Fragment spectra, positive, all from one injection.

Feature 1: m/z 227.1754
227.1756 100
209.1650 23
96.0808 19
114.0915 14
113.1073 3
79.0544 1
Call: Composition C12H23N2O2+; not identified further. Retention time: 149 s.
Fragment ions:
79.0544 = C6H7+ loss of C6H16N2O2
96.0808 = C6H10N+ loss of C6H13NO2
113.1073 = C6H13N2+ loss of C6H10O2
114.0915 = C6H12NO+ loss of C6H11NO
209.1650 = C12H21N2O+ loss of H2O
227.1756 = precursor

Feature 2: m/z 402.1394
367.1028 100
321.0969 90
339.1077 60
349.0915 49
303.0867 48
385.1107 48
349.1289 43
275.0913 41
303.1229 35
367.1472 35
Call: Likely formula C17H20O10 ([M+NH4]+, ion C17H24NO10+). Retention time: 152 s.
Fragment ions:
275.0913 = C15H15O5+ loss of C2H9NO5
303.0867 = C16H15O6+ loss of CH9NO4
321.0969 = C16H17O7+ loss of CH7NO3
339.1077 = C16H19O8+ loss of CH5NO2
349.0915 = C17H17O8+ loss of 2 H2O + NH3
367.1028 = C17H19O9+ loss of H2O + NH3

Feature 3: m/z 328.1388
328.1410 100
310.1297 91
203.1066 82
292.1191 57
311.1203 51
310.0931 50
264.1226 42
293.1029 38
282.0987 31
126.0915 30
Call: Likely formula C15H21NO7 ([M+H]+, ion C15H22NO7+). Retention time: 156 s.
Fragment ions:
126.0915 = C7H12NO+
203.1066 = C13H15O2+ loss of C2H7NO5
264.1226 = C14H18NO4+ loss of CH2O2 + H2O
292.1191 = C15H18NO5+ loss of 2 H2O
293.1029 = C15H17O6+ loss of H2O + NH3
310.1297 = C15H20NO6+ loss of H2O
328.1410 = precursor

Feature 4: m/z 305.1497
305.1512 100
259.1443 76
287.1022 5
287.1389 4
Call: Composition C16H21N2O4+; not identified further. Retention time: 157 s.
Fragment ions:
259.1443 = C15H19N2O2+ loss of CH2O2
287.1389 = C16H19N2O3+ loss of H2O
305.1512 = precursor

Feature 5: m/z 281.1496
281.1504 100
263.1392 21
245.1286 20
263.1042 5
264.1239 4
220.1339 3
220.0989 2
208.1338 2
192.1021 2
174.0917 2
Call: Composition C14H21N2O4+; not identified further. Retention time: 157 s.
Possible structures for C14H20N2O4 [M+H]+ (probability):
NCCCC(NC(Cc1ccccc1)C(=O)O)C(=O)O (0.15)
2,5-bis(propylamino)terephthalic acid, CCCNc1cc(C(=O)O)c(NCCC)cc1C(=O)O (0.09)
not listed (0.76)
Fragment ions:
174.0917 = C11H12NO+ loss of C3H9NO3
192.1021 = C11H14NO2+ loss of C3H7NO2
208.1338 = C12H18NO2+ loss of C2H3NO2
220.1339 = C13H18NO2+ loss of CH3NO2
245.1286 = C14H17N2O2+ loss of 2 H2O
263.1392 = C14H19N2O3+ loss of H2O
264.1239 = C14H18NO4+ loss of NH3
281.1504 = precursor

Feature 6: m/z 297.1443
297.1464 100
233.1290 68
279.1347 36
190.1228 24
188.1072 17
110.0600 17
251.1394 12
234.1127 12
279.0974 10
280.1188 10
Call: Composition C14H21N2O5+; not identified further. Retention time: 162 s.
Fragment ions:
110.0600 = C6H8NO+ loss of C8H13NO4
188.1072 = C12H14NO+ loss of C2H7NO4
190.1228 = C12H16NO+ loss of C2H5NO4
233.1290 = C13H17N2O2+ loss of CH2O2 + H2O
234.1127 = C13H16NO3+ loss of CH5NO2
251.1394 = C13H19N2O3+ loss of CH2O2
279.1347 = C14H19N2O4+ loss of H2O
280.1188 = C14H18NO5+ loss of NH3
297.1464 = precursor

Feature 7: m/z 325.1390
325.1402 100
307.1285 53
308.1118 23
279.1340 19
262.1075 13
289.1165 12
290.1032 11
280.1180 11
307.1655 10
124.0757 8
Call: Composition C15H21N2O6+; not identified further. Retention time: 166 s.
Fragment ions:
124.0757 = C7H10NO+
262.1075 = C14H16NO4+ loss of CH5NO2
279.1340 = C14H19N2O4+ loss of CH2O2
280.1180 = C14H18NO5+ loss of CH3NO
290.1032 = C15H16NO5+ loss of H2O + NH3
307.1285 = C15H19N2O5+ loss of H2O
325.1402 = precursor

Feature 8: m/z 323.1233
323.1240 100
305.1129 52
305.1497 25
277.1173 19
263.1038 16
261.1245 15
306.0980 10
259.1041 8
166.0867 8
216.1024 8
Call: Composition C15H19N2O6+; not identified further. Retention time: 167 s.
Fragment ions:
166.0867 = C9H12NO2+ loss of C6H7NO4
216.1024 = C13H14NO2+ loss of C2H5NO4
261.1245 = C14H17N2O3+ loss of CH2O3
263.1038 = C13H15N2O4+ loss of C2H4O2
305.1129 = C15H17N2O5+ loss of H2O
306.0980 = C15H16NO6+ loss of NH3
323.1240 = precursor

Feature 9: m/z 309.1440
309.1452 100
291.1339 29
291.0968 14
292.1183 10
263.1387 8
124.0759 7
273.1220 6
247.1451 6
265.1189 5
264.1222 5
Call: Composition C15H21N2O5+; not identified further. Retention time: 167 s.
Fragment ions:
124.0759 = C7H10NO+ loss of C8H11NO4
247.1451 = C14H19N2O2+ loss of CH2O3
263.1387 = C14H19N2O3+ loss of CH2O2
265.1189 = C13H17N2O4+ loss of C2H4O
291.1339 = C15H19N2O4+ loss of H2O
292.1183 = C15H18NO5+ loss of NH3
309.1452 = precursor

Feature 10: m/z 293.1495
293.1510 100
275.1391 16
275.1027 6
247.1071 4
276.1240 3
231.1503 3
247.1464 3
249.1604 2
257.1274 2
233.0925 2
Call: Composition C15H21N2O4+; not identified further. Retention time: 167 s.
Fragment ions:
233.0925 = C12H13N2O3+ loss of C3H8O
247.1071 = C13H15N2O3+ loss of C2H6O
249.1604 = C14H21N2O2+ loss of CO2
275.1391 = C15H19N2O3+ loss of H2O
276.1240 = C15H18NO4+ loss of NH3
293.1510 = precursor

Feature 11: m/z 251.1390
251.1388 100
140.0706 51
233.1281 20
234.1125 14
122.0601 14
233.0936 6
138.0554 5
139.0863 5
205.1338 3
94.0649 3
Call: Composition C13H19N2O3+; not identified further. Retention time: 168 s.
Fragment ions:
94.0649 = C6H8N+ loss of C7H11NO3
122.0601 = C7H8NO+ loss of C6H11NO2
138.0554 = C7H8NO2+ loss of C6H11NO
139.0863 = C7H11N2O+ loss of C6H8O2
140.0706 = C7H10NO2+ loss of C6H9NO
205.1338 = C12H17N2O+ loss of CH2O2
233.1281 = C13H17N2O2+ loss of H2O
234.1125 = C13H16NO3+ loss of NH3
251.1388 = precursor

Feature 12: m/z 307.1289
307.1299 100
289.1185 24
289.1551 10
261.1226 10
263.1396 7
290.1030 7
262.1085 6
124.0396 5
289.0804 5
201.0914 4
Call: Composition C15H19N2O5+; not identified further. Retention time: 172 s.
Fragment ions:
124.0396 = C6H6NO2+ loss of C9H13NO3
201.0914 = C13H13O2+ loss of C2H6N2O3
261.1226 = C14H17N2O3+ loss of CH2O2
262.1085 = C14H16NO4+ loss of CH3NO
263.1396 = C14H19N2O3+ loss of CO2
289.1185 = C15H17N2O4+ loss of H2O
290.1030 = C15H16NO5+ loss of NH3
307.1299 = precursor

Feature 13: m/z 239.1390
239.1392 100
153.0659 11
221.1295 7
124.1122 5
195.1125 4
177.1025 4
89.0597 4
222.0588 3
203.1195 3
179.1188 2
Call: Composition C12H19N2O3+; not identified further. Retention time: 173 s.
Fragment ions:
124.1122 = C8H14N+ loss of C4H5NO3
153.0659 = C7H9N2O2+ loss of C5H10O
177.1025 = C10H13N2O+ loss of C2H6O2
179.1188 = C10H15N2O+ loss of C2H4O2
195.1125 = C10H15N2O2+ loss of C2H4O
221.1295 = C12H17N2O2+ loss of H2O
239.1392 = precursor

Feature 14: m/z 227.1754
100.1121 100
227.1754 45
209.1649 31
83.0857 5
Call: Composition C12H23N2O2+; not identified further. Retention time: 176 s.
Fragment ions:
83.0857 = C6H11+ loss of C6H12N2O2
100.1121 = C6H14N+ loss of C6H9NO2
209.1649 = C12H21N2O+ loss of H2O
227.1754 = precursor

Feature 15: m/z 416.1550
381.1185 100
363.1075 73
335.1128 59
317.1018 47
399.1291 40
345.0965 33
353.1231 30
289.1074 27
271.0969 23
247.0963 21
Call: Likely formula C18H22O10 ([M+NH4]+, ion C18H26NO10+). Retention time: 178 s.
Fragment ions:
247.0963 = C14H15O4+ loss of C4H11NO6
271.0969 = C16H15O4+ loss of C2H11NO6
289.1074 = C16H17O5+ loss of C2H9NO5
317.1018 = C17H17O6+ loss of CH9NO4
335.1128 = C17H19O7+ loss of CH7NO3
345.0965 = C18H17O7+ loss of H9NO3
353.1231 = C17H21O8+ loss of CH5NO2
363.1075 = C18H19O8+ loss of 2 H2O + NH3
381.1185 = C18H21O9+ loss of H2O + NH3
399.1291 = C18H23O10+ loss of NH3

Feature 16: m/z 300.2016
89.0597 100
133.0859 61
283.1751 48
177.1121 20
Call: C12H26O7, seen as [M+NH4]+; assigned to Hexaethylene glycol, OCCOCCOCCOCCOCCOCCO. Likely class: Organooxygen compounds. Retention time: 178 s.
Possible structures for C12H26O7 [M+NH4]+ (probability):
Hexaethylene glycol, OCCOCCOCCOCCOCCOCCO (0.95)
not listed (0.05)
Fragment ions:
89.0597 = C4H9O2+ (piece *CCOCCO)
133.0859 = C6H13O3+ (piece *CCOCCOCCO)
283.1751 = C12H27O7+ loss of NH3

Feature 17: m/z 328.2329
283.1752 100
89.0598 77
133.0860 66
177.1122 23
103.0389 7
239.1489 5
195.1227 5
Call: Likely formula C14H30O7 ([M+NH4]+, ion C14H34NO7+). Likely class: Organooxygen compounds. Retention time: 178 s.
Fragment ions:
89.0598 = C4H9O2+
103.0389 = C4H7O3+
133.0860 = C6H13O3+ loss of C8H21NO4
177.1122 = C8H17O4+ loss of C6H17NO3
195.1227 = C8H19O5+ loss of C6H15NO2
239.1489 = C10H23O6+ loss of C4H11NO
283.1752 = C12H27O7+ loss of C2H7N

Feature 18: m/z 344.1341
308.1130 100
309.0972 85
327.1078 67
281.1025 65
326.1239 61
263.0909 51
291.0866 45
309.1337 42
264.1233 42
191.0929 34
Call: Composition C15H22NO8+; not identified further. Retention time: 183 s.
Fragment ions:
263.0909 = C14H15O5+ loss of CH7NO3
264.1233 = C14H18NO4+ loss of CH4O4
281.1025 = C14H17O6+ loss of CH5NO2
291.0866 = C15H15O6+ loss of 2 H2O + NH3
308.1130 = C15H18NO6+ loss of 2 H2O
309.0972 = C15H17O7+ loss of H2O + NH3
326.1239 = C15H20NO7+ loss of H2O
327.1078 = C15H19O8+ loss of NH3

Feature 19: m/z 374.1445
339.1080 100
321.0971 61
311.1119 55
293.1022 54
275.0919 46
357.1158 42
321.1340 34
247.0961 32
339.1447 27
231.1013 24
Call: Likely formula C16H20O9 ([M+NH4]+, ion C16H24NO9+). Retention time: 185 s.
Fragment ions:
231.1013 = C14H15O3+ loss of C2H9NO6
247.0961 = C14H15O4+ loss of C2H9NO5
275.0919 = C15H15O5+ loss of CH9NO4
293.1022 = C15H17O6+ loss of CH7NO3
311.1119 = C15H19O7+ loss of CH5NO2
321.0971 = C16H17O7+ loss of 2 H2O + NH3
339.1080 = C16H19O8+ loss of H2O + NH3

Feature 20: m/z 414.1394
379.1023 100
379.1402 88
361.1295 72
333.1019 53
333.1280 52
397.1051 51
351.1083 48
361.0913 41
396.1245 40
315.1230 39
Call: Composition C18H24NO10+; not identified further. Retention time: 188 s.
Fragment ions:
351.1083 = C17H19O8+ loss of CH5NO2
361.0913 = C18H17O8+ loss of 2 H2O + NH3
379.1023 = C18H19O9+ loss of H2O + NH3

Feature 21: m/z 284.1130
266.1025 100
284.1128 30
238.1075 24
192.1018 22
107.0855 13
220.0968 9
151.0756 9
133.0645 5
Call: Composition C13H18NO6+; not identified further. Retention time: 191 s.
Fragment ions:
107.0855 = C8H11+ loss of C5H7NO6
133.0645 = C9H9O+ loss of C4H9NO5
151.0756 = C9H11O2+ loss of C4H7NO4
192.1018 = C11H14NO2+ loss of C2H4O4
220.0968 = C12H14NO3+ loss of CH2O2 + H2O
238.1075 = C12H16NO4+ loss of CH2O2
266.1025 = C13H16NO5+ loss of H2O
284.1128 = precursor

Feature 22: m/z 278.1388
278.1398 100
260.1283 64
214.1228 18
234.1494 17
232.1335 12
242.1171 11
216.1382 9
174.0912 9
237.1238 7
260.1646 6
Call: Likely formula C15H19NO4 ([M+H]+, ion C15H20NO4+). Retention time: 194 s.
Fragment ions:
174.0912 = C11H12NO+ loss of C4H8O3
214.1228 = C14H16NO+ loss of CH2O2 + H2O
216.1382 = C14H18NO+ loss of CH2O3
232.1335 = C14H18NO2+ loss of CH2O2
234.1494 = C14H20NO2+ loss of CO2
242.1171 = C15H16NO2+ loss of 2 H2O
260.1283 = C15H18NO3+ loss of H2O
278.1398 = precursor

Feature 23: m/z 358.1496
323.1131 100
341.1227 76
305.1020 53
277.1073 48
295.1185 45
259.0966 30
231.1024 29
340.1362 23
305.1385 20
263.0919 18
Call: Composition C16H24NO8+; not identified further. Retention time: 194 s.
Fragment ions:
231.1024 = C14H15O3+ loss of C2H9NO5
259.0966 = C15H15O4+ loss of CH9NO4
263.0919 = C14H15O5+ loss of C2H9NO3
277.1073 = C15H17O5+ loss of CH7NO3
295.1185 = C15H19O6+ loss of CH5NO2
305.1020 = C16H17O6+ loss of 2 H2O + NH3
323.1131 = C16H19O7+ loss of H2O + NH3
341.1227 = C16H21O8+ loss of NH3

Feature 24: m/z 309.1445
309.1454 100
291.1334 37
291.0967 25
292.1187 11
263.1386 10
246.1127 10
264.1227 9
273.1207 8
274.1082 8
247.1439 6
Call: Composition C15H21N2O5+; not identified further. Retention time: 197 s.
Fragment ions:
246.1127 = C14H16NO3+ loss of CH5NO2
247.1439 = C14H19N2O2+ loss of CH2O3
263.1386 = C14H19N2O3+ loss of CH2O2
264.1227 = C14H18NO4+ loss of CH3NO
274.1082 = C15H16NO4+ loss of H2O + NH3
291.1334 = C15H19N2O4+ loss of H2O
292.1187 = C15H18NO5+ loss of NH3
309.1454 = precursor

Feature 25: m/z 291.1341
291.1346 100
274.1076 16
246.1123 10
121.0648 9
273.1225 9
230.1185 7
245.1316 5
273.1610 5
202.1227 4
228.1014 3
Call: Composition C15H19N2O4+; not identified further. Retention time: 199 s.
Fragment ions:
121.0648 = C8H9O+ loss of C7H10N2O3
202.1227 = C13H16NO+ loss of C2H3NO3
228.1014 = C14H14NO2+ loss of CH5NO2
230.1185 = C14H16NO2+ loss of CH3NO2
246.1123 = C14H16NO3+ loss of CH3NO
274.1076 = C15H16NO4+ loss of NH3
291.1346 = precursor

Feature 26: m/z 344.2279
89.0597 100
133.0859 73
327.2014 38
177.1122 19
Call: C14H30O8, seen as [M+NH4]+; assigned to heptaethylene glycol, OCCOCCOCCOCCOCCOCCOCCO. Likely class: Organooxygen compounds. Retention time: 200 s.
Possible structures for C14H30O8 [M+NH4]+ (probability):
heptaethylene glycol, OCCOCCOCCOCCOCCOCCOCCO (0.96)
not listed (0.04)
Fragment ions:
89.0597 = C4H9O2+ (piece *CCOCCO)
133.0859 = C6H13O3+ (piece *CCOCCOCCO)
177.1122 = C8H17O4+ (piece *CCOCCOCCOCCO)
327.2014 = C14H31O8+ loss of NH3

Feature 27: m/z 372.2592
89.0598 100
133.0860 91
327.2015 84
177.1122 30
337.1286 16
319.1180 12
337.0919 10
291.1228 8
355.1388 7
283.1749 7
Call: Likely formula C16H34O8 ([M+NH4]+, ion C16H38NO8+). Likely class: Organooxygen compounds. Retention time: 200 s.
Possible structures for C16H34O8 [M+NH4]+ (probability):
CCOCCOCCOCCOCCOCCOCCOCCO (0.20)
not listed (0.80)
Fragment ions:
89.0598 = C4H9O2+
133.0860 = C6H13O3+
177.1122 = C8H17O4+ loss of C8H21NO4
283.1749 = C12H27O7+ loss of C4H11NO
327.2015 = C14H31O8+ loss of C2H7N

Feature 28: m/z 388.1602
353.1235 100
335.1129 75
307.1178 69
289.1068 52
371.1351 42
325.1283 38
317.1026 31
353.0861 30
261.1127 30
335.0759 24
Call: Likely formula C17H22O9 ([M+NH4]+, ion C17H26NO9+). Likely class: Prenol lipids. Retention time: 201 s.
Fragment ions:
261.1127 = C15H17O4+ loss of C2H9NO5
289.1068 = C16H17O5+ loss of CH9NO4
307.1178 = C16H19O6+ loss of CH7NO3
317.1026 = C17H17O6+ loss of H9NO3
325.1283 = C16H21O7+ loss of CH5NO2
335.1129 = C17H19O7+ loss of 2 H2O + NH3
353.1235 = C17H21O8+ loss of H2O + NH3
371.1351 = C17H23O9+ loss of NH3

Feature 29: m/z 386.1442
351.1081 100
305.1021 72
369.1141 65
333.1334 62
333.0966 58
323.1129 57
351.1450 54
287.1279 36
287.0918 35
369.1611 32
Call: Likely formula C17H20O9 ([M+NH4]+, ion C17H24NO9+). Retention time: 201 s.
Fragment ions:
287.0918 = C16H15O5+ loss of CH9NO4
305.1021 = C16H17O6+ loss of CH7NO3
323.1129 = C16H19O7+ loss of CH5NO2
333.0966 = C17H17O7+ loss of 2 H2O + NH3
351.1081 = C17H19O8+ loss of H2O + NH3

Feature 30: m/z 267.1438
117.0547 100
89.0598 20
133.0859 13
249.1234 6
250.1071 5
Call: Likely formula C11H22O7 ([M+H]+, ion C11H23O7+). Likely class: Carboxylic acids and derivatives. Retention time: 204 s.
Possible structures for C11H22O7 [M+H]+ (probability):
COC(=O)COCCOCCOCCOCCO (0.22)
not listed (0.78)
Fragment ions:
89.0598 = C4H9O2+ loss of C7H14O5
117.0547 = C5H9O3+ loss of C6H14O4
133.0859 = C6H13O3+ loss of C5H10O4

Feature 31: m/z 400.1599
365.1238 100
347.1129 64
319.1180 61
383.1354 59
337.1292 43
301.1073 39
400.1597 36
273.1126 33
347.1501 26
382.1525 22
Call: Likely formula C18H22O9 ([M+NH4]+, ion C18H26NO9+). Retention time: 206 s.
Fragment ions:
273.1126 = C16H17O4+ loss of C2H9NO5
301.1073 = C17H17O5+ loss of CH9NO4
319.1180 = C17H19O6+ loss of CH7NO3
337.1292 = C17H21O7+ loss of CH5NO2
347.1129 = C18H19O7+ loss of 2 H2O + NH3
365.1238 = C18H21O8+ loss of H2O + NH3
400.1597 = precursor

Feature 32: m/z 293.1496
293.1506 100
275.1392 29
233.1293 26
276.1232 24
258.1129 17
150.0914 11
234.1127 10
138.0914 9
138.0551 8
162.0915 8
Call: Composition C15H21N2O4+; not identified further. Retention time: 208 s.
Possible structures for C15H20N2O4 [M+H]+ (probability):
Bripiodionen, CC(C)C1OC(=C2C(=O)C(CC(N)=O)N=C2O)C=CC1C (0.11)
Epiderstatin, CC1CC(C)C(O)=NC1=CC(=O)CC1CC(=O)N=C(O)C1 (0.11)
not listed (0.78)
Fragment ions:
138.0551 = C7H8NO2+ loss of C8H13NO2
138.0914 = C8H12NO+ loss of C7H9NO3
150.0914 = C9H12NO+ loss of C6H9NO3
162.0915 = C10H12NO+ loss of C5H9NO3
233.1293 = C13H17N2O2+ loss of C2H4O2
234.1127 = C13H16NO3+ loss of C2H5NO
258.1129 = C15H16NO3+ loss of H2O + NH3
275.1392 = C15H19N2O3+ loss of H2O
276.1232 = C15H18NO4+ loss of NH3
293.1506 = precursor

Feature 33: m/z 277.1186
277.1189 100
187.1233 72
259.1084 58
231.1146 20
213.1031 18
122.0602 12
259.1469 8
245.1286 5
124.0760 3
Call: Composition C14H17N2O4+; not identified further. Retention time: 208 s.
Fragment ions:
122.0602 = C7H8NO+ loss of C7H9NO3
124.0760 = C7H10NO+ loss of C7H7NO3
187.1233 = C12H15N2+ loss of C2H2O4
213.1031 = C13H13N2O+ loss of CH2O2 + H2O
259.1084 = C14H15N2O3+ loss of H2O
277.1189 = precursor

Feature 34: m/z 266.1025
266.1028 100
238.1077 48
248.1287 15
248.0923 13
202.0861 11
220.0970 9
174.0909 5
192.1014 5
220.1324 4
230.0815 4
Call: Composition C13H16NO5+; not identified further. Retention time: 209 s.
Fragment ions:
174.0909 = C11H12NO+ loss of C2H4O4
192.1014 = C11H14NO2+ loss of C2H2O3
202.0861 = C12H12NO2+ loss of CH2O2 + H2O
220.0970 = C12H14NO3+ loss of CH2O2
230.0815 = C13H12NO3+ loss of 2 H2O
238.1077 = C12H16NO4+ loss of CO
248.0923 = C13H14NO4+ loss of H2O
266.1028 = precursor

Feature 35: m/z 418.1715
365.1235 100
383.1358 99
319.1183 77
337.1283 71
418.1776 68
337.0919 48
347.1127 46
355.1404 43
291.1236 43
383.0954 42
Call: Likely formula C18H24O10 ([M+NH4]+, ion C18H28NO10+). Retention time: 210 s.
Fragment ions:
291.1236 = C16H19O5+ loss of C2H9NO5
319.1183 = C17H19O6+ loss of CH9NO4
337.0919 = C16H17O8+ loss of C2H11NO2
337.1283 = C17H21O7+ loss of CH7NO3
347.1127 = C18H19O7+ loss of H9NO3
365.1235 = C18H21O8+ loss of 2 H2O + NH3

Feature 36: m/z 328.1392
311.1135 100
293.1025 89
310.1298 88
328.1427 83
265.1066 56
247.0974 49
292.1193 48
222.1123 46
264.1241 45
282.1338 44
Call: Composition C15H22NO7+; not identified further. Retention time: 211 s.
Fragment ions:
222.1123 = C12H16NO3+ loss of C3H6O4
247.0974 = C14H15O4+ loss of CH7NO3
264.1241 = C14H18NO4+ loss of CH2O2 + H2O
265.1066 = C14H17O5+ loss of CH5NO2
282.1338 = C14H20NO5+ loss of CH2O2
293.1025 = C15H17O6+ loss of H2O + NH3
310.1298 = C15H20NO6+ loss of H2O
311.1135 = C15H19O7+ loss of NH3
328.1427 = precursor

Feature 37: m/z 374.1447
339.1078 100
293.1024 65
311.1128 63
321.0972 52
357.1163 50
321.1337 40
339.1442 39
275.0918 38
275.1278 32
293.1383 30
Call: Likely formula C16H20O9 ([M+NH4]+, ion C16H24NO9+). Retention time: 215 s.
Fragment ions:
275.0918 = C15H15O5+ loss of CH9NO4
293.1024 = C15H17O6+ loss of CH7NO3
311.1128 = C15H19O7+ loss of CH5NO2
321.0972 = C16H17O7+ loss of 2 H2O + NH3
339.1078 = C16H19O8+ loss of H2O + NH3

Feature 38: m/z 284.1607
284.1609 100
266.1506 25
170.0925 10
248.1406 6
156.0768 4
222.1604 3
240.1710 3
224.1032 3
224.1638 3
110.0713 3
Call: Ion formula probably C13H22N3O4+. Retention time: 216 s.
Fragment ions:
110.0713 = C5H8N3+ loss of C8H14O4
156.0768 = C6H10N3O2+ loss of C7H12O2
170.0925 = C7H12N3O2+ loss of C6H10O2
222.1604 = C12H20N3O+ loss of CH2O3
224.1032 = C10H14N3O3+ loss of C3H8O
240.1710 = C12H22N3O2+ loss of CO2
266.1506 = C13H20N3O3+ loss of H2O
284.1609 = precursor

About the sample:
Instrument: Q Exactive
Study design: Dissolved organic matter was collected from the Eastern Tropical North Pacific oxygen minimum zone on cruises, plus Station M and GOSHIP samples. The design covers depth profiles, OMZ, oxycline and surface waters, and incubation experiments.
This injection: run type: pooled QC; method: C18 reverse phase, Q Exactive, positive ESI
Data set: Lab ETNP 2017 and 2018
